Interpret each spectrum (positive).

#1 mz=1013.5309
> 30 % at m/z 423.3625 [C30H47O+].
5–30 % at m/z 85.0293 [C4H5O2+]	95.0860 [C7H11+]	129.0549 [C6H9O3+]	141.0184 [C6H5O4+]	189.1636 [C14H21+]	203.1806 [C15H23+]	217.1934	405.3529 [C30H45+]	493.3675 [C33H49O3+].
The ion is C51H81O20+. Retention 401 s.
Candidates for C51H80O20 [M+H]+, with the chance of each: CC1OC(OC2C(OC3C(OC4CCC5(C)C(CCC6(C)C5CC=C5C7CC(C)(C)CC(OC=CC(=O)O)C7(C)CCC56C)C4(C)CO)OC(C(=O)O)C(O)C3O)OC(CO)C(O)C2O)C(O)C(O)C1O 0.19; something else 0.81

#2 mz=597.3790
> 30 % at m/z 95.0861 [C7H11+]	109.1018 [C8H13+]	135.1170 [C10H15+]	149.1326 [C11H17+]	175.1483 [C13H19+]	189.1639 [C14H21+]	219.1747 [C15H23O+]	245.1902 [C17H25O+]	421.3469 [C30H45O+]	597.3809 [C36H53O7+ (precursor)].
The ion is C36H53O7+. Retention 421 s.

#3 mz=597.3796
> 30 % at m/z 95.0861 [C7H11+]	109.1017 [C8H13+]	135.1170 [C10H15+]	149.1325 [C11H17+]	175.1481 [C13H19+]	189.1637 [C14H21+]	219.1746 [C15H23O+]	245.1903 [C17H25O+]	421.3470 [C30H45O+]	597.3795 [C36H53O7+ (precursor)].
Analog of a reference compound (CC(=O)OCC1(C)C(OC(C)=O)CCC2(C)CC3CCC4=C(CC(=O)C5C4(C)CCC(OC(C)=O)C5(C)C)CC3(C)CC21); mass difference -2.0157, -H2. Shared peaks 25, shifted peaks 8. That gives C36H52O7 ([M+H]+). The link is tentative. Retention 433 s.

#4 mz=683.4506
> 30 % at m/z 683.4492 [C39H64NaO8+ (precursor)].
5–30 % at m/z 333.2038 [C18H30NaO4+]	389.2303 [C21H34NaO5+].
≤ 5 % at m/z 79.0065	131.0866	160.1789	317.2086 [C18H30NaO3+]	373.2357 [C21H34NaO4+].
C39H64NaO8+; most likely C39H64O8 as [M+Na]+. No structure assigned. Retention 474 s.

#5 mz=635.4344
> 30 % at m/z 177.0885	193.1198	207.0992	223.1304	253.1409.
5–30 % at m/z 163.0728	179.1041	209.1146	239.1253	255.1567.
Unassigned. Retention 451 s.

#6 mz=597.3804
> 30 % at m/z 95.0861 [C7H11+]	109.1018 [C8H13+]	135.1171 [C10H15+]	149.1327 [C11H17+]	189.1634 [C14H21+]	201.1640 [C15H21+]	219.1750 [C15H23O+]	245.1900 [C17H25O+]	421.3469 [C30H45O+]	597.3814 [C36H53O7+ (precursor)].
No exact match. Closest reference: a known compound, CC(=O)OCC1(C)C(OC(C)=O)CCC2(C)CC3CCC4C(=CC(=O)C5C(C)(C)C(OC(C)=O)CCC45C)CC3(C)CC21 ([M+H]+ 599.3942), shifted by -2.0157 (-H2). (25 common, 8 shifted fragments) Formula C36H52O7, [M+H]+. The link is tentative. Retention 417 s.

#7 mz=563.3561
> 30 % at m/z 563.3560 [C30H52NaO8+ (precursor)].
5–30 % at m/z 335.2195 [C18H32NaO4+]	391.2458 [C21H36NaO5+].
≤ 5 % at m/z 195.0991 [C9H16NaO3+]	211.0942 [C9H16NaO4+]	229.1428 [C12H21O4+]	251.1254 [C12H20NaO4+]	449.2526 [C23H38NaO7+]	463.2649 [C24H40NaO7+]	545.3445 [C30H50NaO7+ (H2O lost)].
C30H52NaO8+; most likely C30H52O8 as [M+Na]+. No structure assigned. Retention 485 s.

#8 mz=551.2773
> 30 % at m/z 98.9847 [H4O4P+]	191.1069 [C12H15O2+].
5–30 % at m/z 135.0807 [C9H11O+]	155.0469 [C4H12O4P+]	161.0962 [C11H13O+]	173.0963 [C12H13O+]	211.1097 [C8H20O4P+].
≤ 5 % at m/z 155.0111	289.0840	305.1536.
C29H44O8P+; most likely C29H43O8P as [M+H]+. No structure assigned. Retention 485 s.
Candidates for C29H43O8P [M+H]+, with the chance of each: CCCCOP(=O)(OCCCC)OCC(O)COc1ccc(C(C)(C)c2ccc(OCC3CO3)cc2)cc1 (in silico) 0.20; something else 0.80

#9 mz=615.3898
> 30 % at m/z 109.1017 [C8H13+]	149.1328 [C11H17+]	159.0291 [C6H7O5+]	201.1640 [C15H21+]	203.1797 [C15H23+]	219.1745 [C15H23O+]	245.1903 [C17H25O+]	421.3472 [C30H45O+]	439.3578 [C30H47O2+].
5–30 % at m/z 95.0862 [C7H11+].
The ion is C36H55O8+. Retention 418 s.

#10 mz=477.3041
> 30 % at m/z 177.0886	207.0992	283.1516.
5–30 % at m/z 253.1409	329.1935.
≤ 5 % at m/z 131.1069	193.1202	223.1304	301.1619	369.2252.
No annotation. Retention 467 s.

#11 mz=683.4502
> 30 % at m/z 683.4489 [C39H64NaO8+ (precursor)].
5–30 % at m/z 333.2039 [C18H30NaO4+]	389.2310.
≤ 5 % at m/z 101.0712	121.8649	176.0709	228.9668	317.2089 [C18H30NaO3+]	373.2340 [C21H34NaO4+]	637.3985.
C39H64NaO8+; most likely C39H64O8 as [M+Na]+. No structure assigned. Retention 473 s.

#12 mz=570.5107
> 30 % at m/z 552.4996 [C34H66NO4+ (H2O lost)].
5–30 % at m/z 262.2534 [C18H32N+]	263.2366 [C18H31O+]	272.2584 [C16H34NO2+]	280.2638 [C18H34NO+]	298.2745 [C18H36NO2+]	534.4890 [C34H64NO3+ (2 H2O lost)]	570.5143 [C34H68NO5+ (precursor)].
≤ 5 % at m/z 245.2266	516.4787 [C34H62NO2+ (3 H2O lost)].
C34H68NO5+; most likely C34H67NO5 as [M+H]+. No structure assigned. Retention 461 s.

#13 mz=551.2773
> 30 % at m/z 98.9847 [H4O4P+]	191.1068 [C12H15O2+].
5–30 % at m/z 135.0806 [C9H11O+]	155.0469 [C4H12O4P+]	173.0963 [C12H13O+]	211.1096 [C8H20O4P+].
≤ 5 % at m/z 133.0652	155.0109	161.0964	305.1537.
C29H44O8P+; most likely C29H43O8P as [M+H]+. No structure assigned. Retention 484 s.
Candidates for C29H43O8P [M+H]+, with the chance of each: CCCCOP(=O)(OCCCC)OCC(O)COc1ccc(C(C)(C)c2ccc(OCC3CO3)cc2)cc1 (in silico) 0.20; something else 0.80

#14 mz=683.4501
> 30 % at m/z 683.4492 [C39H64NaO8+ (precursor)].
5–30 % at m/z 333.2040 [C18H30NaO4+]	389.2298 [C21H34NaO5+].
≤ 5 % at m/z 133.0651 [C9H9O+]	191.1063 [C12H15O2+]	317.2083 [C18H30NaO3+]	355.0918	373.2340 [C21H34NaO4+]	603.3463	637.3990.
C39H64NaO8+; most likely C39H64O8 as [M+Na]+. No structure assigned. Retention 472 s.

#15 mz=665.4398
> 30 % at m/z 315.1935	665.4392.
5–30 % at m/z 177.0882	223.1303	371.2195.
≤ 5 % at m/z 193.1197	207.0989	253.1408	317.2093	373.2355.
No annotation. Retention 481 s.

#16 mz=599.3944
> 30 % at m/z 95.0862 [C7H11+]	109.1017 [C8H13+]	189.1639 [C14H21+]	201.1643 [C15H21+]	203.1797 [C15H23+]	215.1798 [C16H23+]	217.1952 [C16H25+]	405.3521 [C30H45+]	423.3630 [C30H47O+]	599.3945 [C36H55O7+ (precursor)].
The ion is C36H55O7+. Retention 400 s.

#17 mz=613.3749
> 30 % at m/z 161.1325 [C12H17+]	173.1326 [C13H17+]	175.1484 [C13H19+]	187.1483 [C14H19+]	219.1748 [C15H23O+]	231.1748 [C16H23O+]	419.3313 [C30H43O+]	437.3415 [C30H45O2+]	595.3642 [C36H51O7+ (H2O lost)]	613.3729 [C36H53O8+ (precursor)].
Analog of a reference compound (CC(=O)OCC1(C)C(OC(C)=O)CCC2(C)CC3CCC4=C(CC(=O)C5C4(C)CCC(OC(C)=O)C5(C)C)CC3(C)CC21); mass difference +13.9793, +O -H2. 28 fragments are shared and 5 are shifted. So [M+H]+ of C36H52O8. The scaffold is a hypothesis. Retention 404 s.

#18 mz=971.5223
> 30 % at m/z 423.3622 [C30H47O+].
5–30 % at m/z 85.0290 [C4H5O2+]	129.0549 [C6H9O3+]	141.0182 [C6H5O4+]	147.0648 [C6H11O4+]	203.1796 [C15H23+]	217.1950 [C16H25+]	405.3515 [C30H45+]	469.3686 [C31H49O3+]	581.3847 [C36H53O6+].
C49H79O19+; most likely C49H78O19 as [M+H]+. No structure assigned. Retention 449 s.

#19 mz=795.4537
> 30 % at m/z 141.0184 [C6H5O4+]	421.3465 [C30H45O+]	439.3579 [C30H47O2+].
5–30 % at m/z 85.0290 [C4H5O2+]	149.1335 [C11H17+]	163.0600 [C6H11O5+]	177.1641 [C13H21+]	245.1898 [C17H25O+]	381.3167 [C27H41O+]	597.3765 [C36H53O7+].
The ion is C42H67O14+. Retention 402 s.

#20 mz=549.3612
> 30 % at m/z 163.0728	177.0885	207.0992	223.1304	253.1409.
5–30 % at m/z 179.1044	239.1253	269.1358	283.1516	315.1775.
Not annotated. Retention 450 s.

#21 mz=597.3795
> 30 % at m/z 95.0861 [C7H11+]	109.1016 [C8H13+]	135.1171 [C10H15+]	149.1327 [C11H17+]	175.1484 [C13H19+]	189.1640 [C14H21+]	219.1745 [C15H23O+]	245.1902 [C17H25O+]	421.3469 [C30H45O+]	597.3795 [C36H53O7+ (precursor)].
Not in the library, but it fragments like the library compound (CC(=O)OCC1(C)C(OC(C)=O)CCC2(C)CC3CCC4C(=CC(=O)C5C(C)(C)C(OC(C)=O)CCC45C)CC3(C)CC21) offset by -2.0157 = -H2. 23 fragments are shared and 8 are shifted. So [M+H]+ of C36H52O7. Treat the relationship as a lead only. Retention 419 s.

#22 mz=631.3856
> 30 % at m/z 187.1484 [C14H19+]	219.1747 [C15H23O+]	419.3311 [C30H43O+]	437.3418 [C30H45O2+].
5–30 % at m/z 141.0182 [C6H5O4+]	161.1330 [C12H17+]	175.1487 [C13H19+]	201.1643 [C15H21+]	205.1593 [C14H21O+]	245.1899 [C17H25O+].
The ion is C36H55O9+. Retention 404 s.

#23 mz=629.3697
> 30 % at m/z 435.3264 [C30H43O2+]	453.3369 [C30H45O3+].
5–30 % at m/z 187.1489 [C14H19+]	333.8476	333.8880	341.2497 [C23H33O2+]	417.3172 [C30H41O+]	423.3269 [C29H43O2+]	611.3554 [C36H51O8+ (H2O lost)]	629.3665 [C36H53O9+ (precursor)].
The ion is C36H53O9+. Retention 410 s.

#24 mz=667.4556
> 30 % at m/z 667.4538 [C39H64NaO7+ (precursor)].
5–30 % at m/z 317.2090 [C18H30NaO3+]	373.2352 [C21H34NaO4+].
≤ 5 % at m/z 92.9313	142.1115	154.9061	299.1972 [C18H28NaO2+]	649.5073.
C39H64NaO7+; most likely C39H64O7 as [M+Na]+. No structure assigned. Retention 458 s.
Candidates for C39H64O7 [M+Na]+, with the chance of each: DG(9D3/9D3/0:0), CCCc1oc(CCCCCCCCC(=O)OCC(CO)OC(=O)CCCCCCCCc2oc(CCC)c(C)c2C)c(C)c1C 0.48; CCCCCCc1ccc(CCCCCCCC(=O)OCC(O)COC(=O)CCCCCCCc2ccc(CCCCCC)o2)o1 0.04; something else 0.48

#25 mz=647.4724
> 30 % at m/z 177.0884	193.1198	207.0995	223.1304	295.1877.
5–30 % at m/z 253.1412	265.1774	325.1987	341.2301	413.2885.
Not annotated. Retention 442 s.

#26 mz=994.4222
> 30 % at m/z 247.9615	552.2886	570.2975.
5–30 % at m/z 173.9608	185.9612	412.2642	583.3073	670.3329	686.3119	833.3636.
No annotation. Retention 422 s.

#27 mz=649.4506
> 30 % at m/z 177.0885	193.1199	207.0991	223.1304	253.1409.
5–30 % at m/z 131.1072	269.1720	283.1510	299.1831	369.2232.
Unknown. Retention 444 s.

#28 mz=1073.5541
> 30 % at m/z 421.3466 [C30H45O+]	439.3581 [C30H47O2+].
5–30 % at m/z 85.0290 [C4H5O2+]	129.0553 [C6H9O3+]	141.0181 [C6H5O4+]	219.1747 [C15H23O+]	245.1900 [C17H25O+]	381.3166 [C27H41O+]	409.3461 [C29H45O+]	597.3773 [C36H53O7+].
C53H85O22+; most likely C53H84O22 as [M+H]+. No structure assigned. Retention 403 s.

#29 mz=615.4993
> 30 % at m/z 615.4983 [C39H67O5+ (precursor)].
5–30 % at m/z 81.0706 [C6H9+]	95.0861 [C7H11+]	109.1016 [C8H13+]	121.1016 [C9H13+]	135.1173 [C10H15+]	261.2219 [C18H29O+]	335.2587 [C21H35O3+]	337.2743 [C21H37O3+]	597.4900 [C39H65O4+ (H2O lost)].
The ion is C39H67O5+. Retention 488 s.

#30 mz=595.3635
> 30 % at m/z 419.3314 [C30H43O+]	595.3644 [C36H51O7+ (precursor)].
5–30 % at m/z 109.1016 [C8H13+]	149.1328 [C11H17+]	161.1326 [C12H17+]	175.1484 [C13H19+]	187.1485 [C14H19+]	219.1743 [C15H23O+]	437.3414 [C30H45O2+]	577.3529 [C36H49O6+ (H2O lost)].
Tentative composition C36H51O7+. Retention 405 s.

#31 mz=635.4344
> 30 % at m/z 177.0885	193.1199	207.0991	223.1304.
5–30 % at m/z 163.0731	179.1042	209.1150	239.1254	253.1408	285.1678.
Not annotated. Retention 482 s.

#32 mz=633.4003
> 30 % at m/z 141.0185 [C6H5O4+]	219.1745 [C15H23O+]	245.1903 [C17H25O+]	421.3474 [C30H45O+]	439.3577 [C30H47O2+].
5–30 % at m/z 95.0860 [C7H11+]	149.1326 [C11H17+]	177.1643 [C13H21+]	201.1643 [C15H21+]	203.1797 [C15H23+].
The ion is C36H57O9+. Retention 418 s.

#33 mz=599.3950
> 30 % at m/z 95.0862 [C7H11+]	109.1017 [C8H13+]	135.1170 [C10H15+]	175.1486 [C13H19+]	177.1640 [C13H21+]	189.1640 [C14H21+]	203.1798 [C15H23+]	217.1950 [C16H25+]	405.3523 [C30H45+]	423.3624 [C30H47O+].
The ion is C36H55O7+. Retention 411 s.

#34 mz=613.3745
> 30 % at m/z 161.1328 [C12H17+]	175.1484 [C13H19+]	187.1484 [C14H19+]	201.1641 [C15H21+]	219.1747 [C15H23O+]	419.3312 [C30H43O+]	437.3421 [C30H45O2+]	595.3643 [C36H51O7+ (H2O lost)]	613.3746 [C36H53O8+ (precursor)].
5–30 % at m/z 173.1328 [C13H17+].
The ion is C36H53O8+. Retention 404 s.

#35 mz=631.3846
> 30 % at m/z 141.0184 [C6H5O4+]	187.1484 [C14H19+]	219.1745 [C15H23O+]	419.3312 [C30H43O+]	437.3418 [C30H45O2+].
5–30 % at m/z 161.1327 [C12H17+]	175.1484 [C13H19+]	201.1641 [C15H21+]	205.1588 [C14H21O+]	245.1902 [C17H25O+].
The ion is C36H55O9+. Retention 405 s.

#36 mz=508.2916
> 30 % at m/z 134.0603 [C8H8NO+]	136.0759 [C8H10NO+].
5–30 % at m/z 85.0286 [C4H5O2+]	95.0859 [C7H11+]	162.0554 [C9H8NO2+]	180.0659 [C9H10NO3+]	280.1181 [C14H18NO5+]	318.2420 [C20H32NO2+]	344.2220 [C21H30NO3+]	362.2335 [C21H32NO4+].
C27H42NO8+; most likely C27H41NO8 as [M+H]+. No structure assigned. Retention 464 s.
Candidates for C27H41NO8 [M+H]+, with the chance of each: CCCCCCCCCCCC(=O)NC(=Cc1ccc(OC2OC(C)C(O)C(O)C2O)cc1)C(=O)O (in silico) 0.19; something else 0.81

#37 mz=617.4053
> 30 % at m/z 95.0860 [C7H11+]	109.1016 [C8H13+]	177.1642 [C13H21+]	189.1640 [C14H21+]	201.1641 [C15H21+]	203.1800 [C15H23+]	217.1954 [C16H25+]	229.1955 [C17H25+]	423.3623 [C30H47O+]	599.3939 [C36H55O7+ (H2O lost)].
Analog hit: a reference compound | CC(=O)OCC1(C)C(OC(C)=O)CCC2(C)CC3CCC4C(=CC(=O)C5C(C)(C)C(OC(C)=O)CCC45C)CC3(C)CC21 | [M+H]+ | delta +18.0106 | +H2O. (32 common, 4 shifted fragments) That gives C36H57O8+. Suggests water added: a hydrated form, or a less dehydrated ion of the same compound. The link is tentative. Retention 400 s.

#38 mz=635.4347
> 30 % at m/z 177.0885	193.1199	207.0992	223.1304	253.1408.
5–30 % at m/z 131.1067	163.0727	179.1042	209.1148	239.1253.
Unassigned. Retention 476 s.

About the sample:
Species: Melilotus officinalis
Acquired on: Orbitrap Fusion
Sample: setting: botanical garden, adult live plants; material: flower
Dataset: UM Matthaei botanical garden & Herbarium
